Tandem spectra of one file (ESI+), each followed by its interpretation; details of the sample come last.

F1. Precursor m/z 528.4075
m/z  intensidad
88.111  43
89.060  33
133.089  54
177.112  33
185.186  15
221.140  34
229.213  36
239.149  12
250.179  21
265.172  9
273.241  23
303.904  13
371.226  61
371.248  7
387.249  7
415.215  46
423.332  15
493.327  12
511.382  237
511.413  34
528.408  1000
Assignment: Ion formula C26H58NO9+; adduct and structure open. Eluted at 1.2 min.
Peaks:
- m/z 89.060 C4H9O2+
- m/z 177.112 C8H17O4+
- m/z 221.140 C10H21O5+
- m/z 239.149 C10H23O6+
- m/z 423.332 C22H47O7+
- m/z 511.382 C26H55O9+ loss of NH3
- m/z 528.408 C26H58NO9+ precursor

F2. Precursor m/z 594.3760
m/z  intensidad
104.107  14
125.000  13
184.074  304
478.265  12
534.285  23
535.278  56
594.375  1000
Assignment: Ion formula C29H57NO9P+; adduct and structure open. Class: Glycerophospholipids. Eluted at 1.8 min.
Peaks:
- m/z 104.107 C5H14NO+
- m/z 125.000 C2H6O4P+
- m/z 184.074 C5H15NO4P+
- m/z 594.375 C29H57NO9P+ precursor

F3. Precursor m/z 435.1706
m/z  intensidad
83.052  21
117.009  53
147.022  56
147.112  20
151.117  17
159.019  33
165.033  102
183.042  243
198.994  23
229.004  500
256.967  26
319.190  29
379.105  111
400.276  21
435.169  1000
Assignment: Ion C19H33O7P2+, likely [M+H]+ of C19H32O7P2; structure open. Eluted at 2.0 min.
Peaks:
- m/z 147.022 C5H8O3P+
- m/z 319.190 C19H27O4+
- m/z 435.169 C19H33O7P2+ precursor
Possible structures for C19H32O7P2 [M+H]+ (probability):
- CC(C)(C)c1ccc(OP2OCC(CO)(COP(O)O)CO2)c(C(C)(C)C)c1 (in silico), p=0.20
- other, p=0.80

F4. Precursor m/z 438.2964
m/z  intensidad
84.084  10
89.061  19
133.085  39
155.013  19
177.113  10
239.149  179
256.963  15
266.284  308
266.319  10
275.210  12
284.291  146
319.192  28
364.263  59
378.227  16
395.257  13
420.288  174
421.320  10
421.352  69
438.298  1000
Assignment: Tentative: LPE O-16:1 (C21H44NO6P, [M+H]+). Eluted at 2.0 min.
Peaks:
- m/z 266.284 C18H36N+
- m/z 364.263 C18H39NO4P+ loss of C3H6O2
- m/z 420.288 C21H43NO5P+ loss of H2O
- m/z 438.298 C21H45NO6P+ precursor

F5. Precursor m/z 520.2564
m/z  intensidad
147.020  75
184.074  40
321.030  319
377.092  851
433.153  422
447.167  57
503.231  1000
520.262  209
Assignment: Formula C28H39N3O4 ([M+K]+), rings plus double bonds: 11. No structure assigned. Eluted at 2.6 min.
Peaks:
- m/z 184.074 C7H15KNO2+
- m/z 321.030 C15H10KN2O4+
- m/z 377.092 C19H18KN2O4+
- m/z 433.153 C23H26KN2O4+ loss of C5H13N
- m/z 447.167 C24H28KN2O4+ loss of C4H11N
- m/z 503.231 C28H36KN2O4+ loss of NH3
- m/z 520.262 C28H39KN3O4+ precursor

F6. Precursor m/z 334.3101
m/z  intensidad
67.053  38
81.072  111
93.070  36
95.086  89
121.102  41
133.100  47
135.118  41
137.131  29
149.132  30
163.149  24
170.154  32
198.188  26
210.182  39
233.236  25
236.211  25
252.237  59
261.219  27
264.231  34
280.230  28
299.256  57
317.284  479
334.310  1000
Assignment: Ion formula C22H40NO+; adduct and structure open. Eluted at 3.3 min.
Peaks:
- m/z 93.070 C7H9+
- m/z 95.086 C7H11+
- m/z 121.102 C9H13+
- m/z 135.118 C10H15+
- m/z 163.149 C12H19+
- m/z 170.154 C10H20NO+
- m/z 264.231 C17H30NO+ loss of C5H10
- m/z 317.284 C22H37O+ loss of NH3
- m/z 334.310 C22H40NO+ precursor

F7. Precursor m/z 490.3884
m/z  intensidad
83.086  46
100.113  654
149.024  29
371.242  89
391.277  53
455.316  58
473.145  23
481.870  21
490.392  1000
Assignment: Ion C30H52NO4+, likely [M+H]+ of C30H51NO4; structure open. Eluted at 3.6 min.
Peaks:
- m/z 83.086 C6H11+
- m/z 100.113 C6H14N+
- m/z 149.024 C8H5O3+
- m/z 490.392 C30H52NO4+ precursor

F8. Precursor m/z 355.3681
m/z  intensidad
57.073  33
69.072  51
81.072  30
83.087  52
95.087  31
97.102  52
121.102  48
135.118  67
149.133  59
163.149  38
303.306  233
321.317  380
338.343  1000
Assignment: Ion formula probably C22H47N2O+. Eluted at 4.6 min.
Peaks:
- m/z 83.087 C6H11+
- m/z 97.102 C7H13+
- m/z 121.102 C9H13+
- m/z 135.118 C10H15+
- m/z 149.133 C11H17+
- m/z 338.343 C22H44NO+ loss of NH3

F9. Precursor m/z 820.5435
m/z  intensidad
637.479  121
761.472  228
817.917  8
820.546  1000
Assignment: Ion C44H80NNaO9P+, likely [M+Na]+ of C44H80NO9P; structure open. Eluted at 4.9 min.
Peaks:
- m/z 761.472 C41H71NaO9P+ loss of C3H9N
- m/z 820.546 C44H80NNaO9P+ precursor

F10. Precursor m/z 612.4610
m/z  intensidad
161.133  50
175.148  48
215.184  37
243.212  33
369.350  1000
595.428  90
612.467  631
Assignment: Ion C38H62NO5+, likely [M+NH4]+ of C38H58O5; structure open. Eluted at 6.2 min.
Peaks:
- m/z 161.133 C12H17+
- m/z 175.148 C13H19+
- m/z 369.350 C27H45+
- m/z 612.467 C38H62NO5+ precursor
Possible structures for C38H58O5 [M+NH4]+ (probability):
- COc1cc(CC(=O)OC2CCC3(C)C(=CCC4C3CCC3(C)C(C(C)CCCC(C)C)CCC43)C2)cc(OC)c1OC, p=0.44
- CCCCCCCCC1CCC2C3CC=C4CC(OC(=O)Cc5cc(OC)c(OC)c(OC)c5)CCC4(C)C3CCC12C, p=0.14
- COc1cc(CCC(=O)OC2CCC3(C)C(=CCC4C3CCC3(C)C(C(C)CCCC(C)C)CCC43)C2)cc(OC)c1O (in silico), p=0.03
- other, p=0.39

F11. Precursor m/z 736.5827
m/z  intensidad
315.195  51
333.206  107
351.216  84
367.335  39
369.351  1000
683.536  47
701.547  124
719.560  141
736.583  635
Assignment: Best formula C45H79NO5 as [M+Na]+; not identified further. Eluted at 7.4 min.
Peaks:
- m/z 719.560 C45H76NaO5+ loss of NH3
- m/z 736.583 C45H79NNaO5+ precursor

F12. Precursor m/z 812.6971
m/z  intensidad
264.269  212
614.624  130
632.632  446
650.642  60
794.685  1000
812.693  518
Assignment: [M+H]+ of C48H93NO8. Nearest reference: HexCer 18:1;O2/24:0; the fit is partial. Double-bond positions are not determined. Eluted at 8.4 min.
Peaks:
- m/z 264.269 C18H34N+
- m/z 614.624 C42H80NO+
- m/z 632.632 C42H82NO2+
- m/z 794.685 C48H92NO7+ loss of H2O
- m/z 812.693 C48H94NO8+ precursor

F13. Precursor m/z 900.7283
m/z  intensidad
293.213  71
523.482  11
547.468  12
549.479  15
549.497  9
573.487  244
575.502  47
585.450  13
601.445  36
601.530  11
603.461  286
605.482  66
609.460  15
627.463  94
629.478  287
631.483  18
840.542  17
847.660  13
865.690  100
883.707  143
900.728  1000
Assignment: Ion formula probably C55H98NO8+. Eluted at 8.4 min.
Peaks:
- m/z 293.213 C18H29O3+
- m/z 573.487 C37H65O4+
- m/z 575.502 C37H67O4+
- m/z 585.450 C37H61O5+
- m/z 601.445 C37H61O6+
- m/z 603.461 C37H63O6+
- m/z 605.482 C37H65O6+
- m/z 627.463 C39H63O6+
- m/z 629.478 C39H65O6+
- m/z 865.690 C55H93O7+ loss of H2O + NH3
- m/z 883.707 C55H95O8+ loss of NH3
- m/z 900.728 C55H98NO8+ precursor

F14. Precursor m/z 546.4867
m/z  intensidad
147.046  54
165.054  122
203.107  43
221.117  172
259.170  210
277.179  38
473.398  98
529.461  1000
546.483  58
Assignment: Ion formula C35H64NO3+; adduct and structure open. Eluted at 8.4 min.
Peaks:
- m/z 147.046 C9H7O2+
- m/z 165.054 C9H9O3+
- m/z 203.107 C13H15O2+
- m/z 221.117 C13H17O3+
- m/z 259.170 C17H23O2+
- m/z 473.398 C31H53O3+ loss of C4H11N
- m/z 529.461 C35H61O3+ loss of NH3
- m/z 546.483 C35H64NO3+ precursor

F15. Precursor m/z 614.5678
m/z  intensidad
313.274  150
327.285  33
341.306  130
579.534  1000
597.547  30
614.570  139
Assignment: Ion C37H76NO5+, likely [M+NH4]+ of C37H72O5; structure open. Eluted at 8.5 min.
Peaks:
- m/z 313.274 C19H37O3+
- m/z 341.306 C21H41O3+
- m/z 579.534 C37H71O4+ loss of H2O + NH3
- m/z 614.570 C37H76NO5+ precursor

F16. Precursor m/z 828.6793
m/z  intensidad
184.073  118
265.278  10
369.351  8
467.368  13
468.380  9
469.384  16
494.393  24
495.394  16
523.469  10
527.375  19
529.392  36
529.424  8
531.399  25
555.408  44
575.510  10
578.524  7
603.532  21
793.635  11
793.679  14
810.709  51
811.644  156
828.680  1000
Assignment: [M+H]+ of PC O-40:2, C48H94NO7P (rule-based lipid annotation). Eluted at 8.5 min.
Peaks:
- m/z 184.073 C5H15NO4P+
- m/z 369.351 C27H45+
- m/z 467.368 C28H52O3P+
- m/z 468.380 C24H55NO5P+
- m/z 469.384 C28H54O3P+
- m/z 494.393 C30H55O3P+•
- m/z 527.375 C29H54NO5P+•
- m/z 555.408 C31H58NO5P+•
- m/z 828.680 C48H95NO7P+ precursor

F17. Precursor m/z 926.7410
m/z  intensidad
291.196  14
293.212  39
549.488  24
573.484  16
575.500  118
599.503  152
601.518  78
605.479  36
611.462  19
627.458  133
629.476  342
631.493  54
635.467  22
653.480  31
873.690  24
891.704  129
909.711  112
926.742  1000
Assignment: Ion formula C55H101NNaO8+; adduct and structure open. Another ion of the same compound would help confirm this. Eluted at 8.6 min.
Peaks:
- m/z 293.212 C18H29O3+
- m/z 573.484 C35H66NaO4+
- m/z 575.500 C35H68NaO4+
- m/z 611.462 C37H64NaO5+
- m/z 627.458 C37H64NaO6+
- m/z 653.480 C39H66NaO6+
- m/z 909.711 C55H98NaO8+ loss of NH3
- m/z 926.742 C55H101NNaO8+ precursor

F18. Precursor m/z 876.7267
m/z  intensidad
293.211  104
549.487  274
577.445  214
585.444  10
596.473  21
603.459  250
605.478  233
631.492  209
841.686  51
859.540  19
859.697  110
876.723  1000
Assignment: Precursor ion composition C53H98NO8+; no structure assigned. Eluted at 8.6 min.
Peaks:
- m/z 293.211 C18H29O3+
- m/z 549.487 C35H65O4+
- m/z 577.445 C35H61O6+
- m/z 603.459 C37H63O6+
- m/z 605.478 C37H65O6+
- m/z 631.492 C39H67O6+
- m/z 876.723 C53H98NO8+ precursor

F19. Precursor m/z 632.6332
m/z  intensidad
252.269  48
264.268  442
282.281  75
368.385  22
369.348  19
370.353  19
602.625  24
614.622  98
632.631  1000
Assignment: Ion formula C42H82NO2+; adduct and structure open. Class: Sphingolipids. Eluted at 9.0 min.
Peaks:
- m/z 252.269 C17H34N+
- m/z 264.268 C18H34N+
- m/z 282.281 C18H36NO+
- m/z 602.625 C41H80NO+ loss of CH2O
- m/z 614.622 C42H80NO+ loss of H2O
- m/z 632.631 C42H82NO2+ precursor

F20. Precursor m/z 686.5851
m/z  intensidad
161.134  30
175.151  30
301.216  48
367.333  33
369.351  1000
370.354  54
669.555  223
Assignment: Ion formula C47H76NO2+; adduct and structure open. Eluted at 9.0 min.
Peaks:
- m/z 301.216 C20H29O2+
- m/z 369.351 C27H45+

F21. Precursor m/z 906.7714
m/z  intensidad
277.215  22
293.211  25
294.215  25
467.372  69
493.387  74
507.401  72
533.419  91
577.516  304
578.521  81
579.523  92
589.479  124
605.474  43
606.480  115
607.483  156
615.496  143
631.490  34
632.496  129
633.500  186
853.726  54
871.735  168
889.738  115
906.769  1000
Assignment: Precursor ion composition C55H104NO8+; no structure assigned. Eluted at 9.0 min.
Peaks:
- m/z 293.211 C18H29O3+
- m/z 533.419 C33H57O5+
- m/z 577.516 C37H69O4+
- m/z 607.483 C36H65NO6+•
- m/z 633.500 C38H67NO6+•
- m/z 853.726 C55H97O6+ loss of 2 H2O + NH3
- m/z 871.735 C55H99O7+ loss of H2O + NH3
- m/z 906.769 C55H104NO8+ precursor

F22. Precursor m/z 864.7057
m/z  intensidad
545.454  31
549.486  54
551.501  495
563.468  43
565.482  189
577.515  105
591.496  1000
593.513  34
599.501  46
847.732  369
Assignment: Ion formula probably C55H94NO6+. Eluted at 9.5 min.
Peaks:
- m/z 549.486 C35H65O4+
- m/z 551.501 C35H67O4+
- m/z 563.468 C35H63O5+
- m/z 565.482 C35H65O5+
- m/z 591.496 C37H67O5+
- m/z 599.501 C39H67O4+

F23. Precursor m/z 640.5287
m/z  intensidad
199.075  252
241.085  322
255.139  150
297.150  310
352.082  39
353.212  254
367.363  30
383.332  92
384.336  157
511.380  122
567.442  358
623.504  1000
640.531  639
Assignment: Ion C41H70NO4+, likely [M+NH4]+ of C41H66O4; structure open. Eluted at 9.7 min.
Peaks:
- m/z 199.075 C13H11O2+
- m/z 241.085 C15H13O3+
- m/z 255.139 C17H19O2+
- m/z 297.150 C19H21O3+
- m/z 383.332 C27H43O+
- m/z 511.380 C33H51O4+
- m/z 567.442 C37H59O4+ loss of C4H11N
- m/z 623.504 C41H67O4+ loss of NH3
- m/z 640.531 C41H70NO4+ precursor

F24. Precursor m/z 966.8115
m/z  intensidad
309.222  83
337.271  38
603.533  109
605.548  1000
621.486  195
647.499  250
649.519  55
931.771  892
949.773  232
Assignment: Ion formula C59H109NNaO7+; adduct and structure open. Another ion of the same compound would help confirm this. Eluted at 9.7 min.
Peaks:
- m/z 621.486 C39H66NaO4+
- m/z 649.519 C41H70NaO4+

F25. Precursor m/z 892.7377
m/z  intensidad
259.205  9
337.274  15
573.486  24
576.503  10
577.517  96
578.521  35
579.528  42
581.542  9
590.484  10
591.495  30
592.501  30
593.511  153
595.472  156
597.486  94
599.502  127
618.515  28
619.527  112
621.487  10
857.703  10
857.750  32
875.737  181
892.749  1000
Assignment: Ion formula C57H98NO6+; adduct and structure open. Eluted at 9.7 min.
Peaks:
- m/z 259.205 C18H27O+
- m/z 337.274 C21H37O3+
- m/z 573.486 C37H65O4+
- m/z 576.503 C36H66NO4+
- m/z 577.517 C37H69O4+
- m/z 595.472 C39H63O4+
- m/z 597.486 C39H65O4+
- m/z 599.502 C39H67O4+
- m/z 618.515 C38H68NO5+
- m/z 621.487 C41H65O4+
- m/z 857.703 C57H93O5+ loss of H2O + NH3
- m/z 875.737 C57H97NO5+•
- m/z 892.749 C57H98NO6+ precursor

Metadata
Species: Rattus norvegicus
Sample metadata: method: reversed phase LC-QTOF; time: 52 weeks of diet; treatment: caloric restriction 40%; genotype: high capacity runner; material: plasma; feeding state: Fed
Title: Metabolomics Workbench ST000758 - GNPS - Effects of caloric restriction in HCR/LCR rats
